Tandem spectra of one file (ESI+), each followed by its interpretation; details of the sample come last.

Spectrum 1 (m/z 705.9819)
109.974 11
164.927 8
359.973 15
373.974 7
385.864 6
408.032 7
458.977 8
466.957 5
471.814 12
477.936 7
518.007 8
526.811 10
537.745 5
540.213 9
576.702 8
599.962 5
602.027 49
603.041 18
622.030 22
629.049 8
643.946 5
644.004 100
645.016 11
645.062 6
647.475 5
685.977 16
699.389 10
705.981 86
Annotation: Ion C19H22FKNO20S2+; neutral C19H22FNO20S2, RDBE 9; structure open. Observed at 127 s.
Peak formulas, by exact mass: 705.981 = precursor | 685.977 = C19H21KNO20S2+ loss of HF | 643.946 = C17H16FKNO18S2+ loss of C2H6O2 | 471.814 = C4FKNO18S2+ | 109.974 = CH4NOS2+

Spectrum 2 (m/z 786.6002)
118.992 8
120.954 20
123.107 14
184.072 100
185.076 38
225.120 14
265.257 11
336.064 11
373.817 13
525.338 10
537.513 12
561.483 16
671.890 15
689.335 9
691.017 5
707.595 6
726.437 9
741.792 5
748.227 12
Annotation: [M+H]+ of PC 36:2, C44H84NO8P (rule-based lipid annotation). Observed at 396 s.
Peak formulas, by exact mass: 184.072 = C5H15NO4P+

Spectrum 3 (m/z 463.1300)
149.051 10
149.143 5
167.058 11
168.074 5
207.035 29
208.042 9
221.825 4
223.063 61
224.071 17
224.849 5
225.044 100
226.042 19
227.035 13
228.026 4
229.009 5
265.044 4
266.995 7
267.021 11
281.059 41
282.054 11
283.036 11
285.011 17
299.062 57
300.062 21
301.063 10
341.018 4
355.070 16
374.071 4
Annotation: Composition C23H22F3N2O3S+; not identified further. Observed at 430 s.
Peak formulas, by exact mass: 341.018 = C14H8F3N2O3S+

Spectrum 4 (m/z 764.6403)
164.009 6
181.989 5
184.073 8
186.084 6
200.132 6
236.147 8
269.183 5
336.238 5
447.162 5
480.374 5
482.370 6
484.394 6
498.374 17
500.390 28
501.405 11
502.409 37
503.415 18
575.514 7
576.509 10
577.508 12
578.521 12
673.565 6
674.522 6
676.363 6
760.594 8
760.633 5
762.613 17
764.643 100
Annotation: Level 3: DGTS 36:2 | C46H85NO7 | [M+H]+. Observed at 471 s.
Peak formulas, by exact mass: 764.643 = precursor | 502.409 = C28H56NO6+ | 500.390 = C28H54NO6+ | 336.238 = C16H34NO6+ | 236.147 = C10H22NO5+

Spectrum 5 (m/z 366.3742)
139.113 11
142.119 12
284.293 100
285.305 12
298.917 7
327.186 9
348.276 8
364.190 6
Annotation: C24H48NO+; most likely C24H47NO as [M+H]+. No structure assigned. Observed at 542 s.
Chance of each structure for C24H47NO [M+H]+: N-cyclohexyloctadecanamide, CCCCCCCCCCCCCCCCCC(=O)NC1CCCCC1: 0.46 | something else: 0.54
Peak formulas, by exact mass: 284.293 = C18H38NO+ loss of C6H10 | 139.113 = C9H15O+

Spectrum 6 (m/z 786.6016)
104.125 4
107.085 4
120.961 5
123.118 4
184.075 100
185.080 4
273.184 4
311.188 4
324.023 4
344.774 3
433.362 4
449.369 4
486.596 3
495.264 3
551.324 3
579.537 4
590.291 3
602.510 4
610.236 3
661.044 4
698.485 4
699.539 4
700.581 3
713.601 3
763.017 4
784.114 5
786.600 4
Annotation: [M+H]+ of PC 36:2, C44H84NO8P (rule-based lipid annotation). Observed at 543 s.
Peak formulas, by exact mass: 786.600 = precursor | 184.075 = C12H10NO+

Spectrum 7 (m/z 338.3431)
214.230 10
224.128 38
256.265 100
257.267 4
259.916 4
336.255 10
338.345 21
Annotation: C22H44NO+; most likely C22H43NO as [M+H]+. No structure assigned. Observed at 580 s.
Chance of each structure for C22H43NO [M+H]+: N-cyclohexylhexadecanamide, CCCCCCCCCCCCCCCC(=O)NC1CCCCC1: 0.34 | something else: 0.66
Peak formulas, by exact mass: 338.345 = precursor | 256.265 = C16H34NO+ loss of C6H10

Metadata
MS platform: maXis
Run type: blank
Method: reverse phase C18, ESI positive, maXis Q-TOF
Study: IIN - Fungus-growing T. septentrionalis Gardens Extracts LC-MS/MS
MassIVE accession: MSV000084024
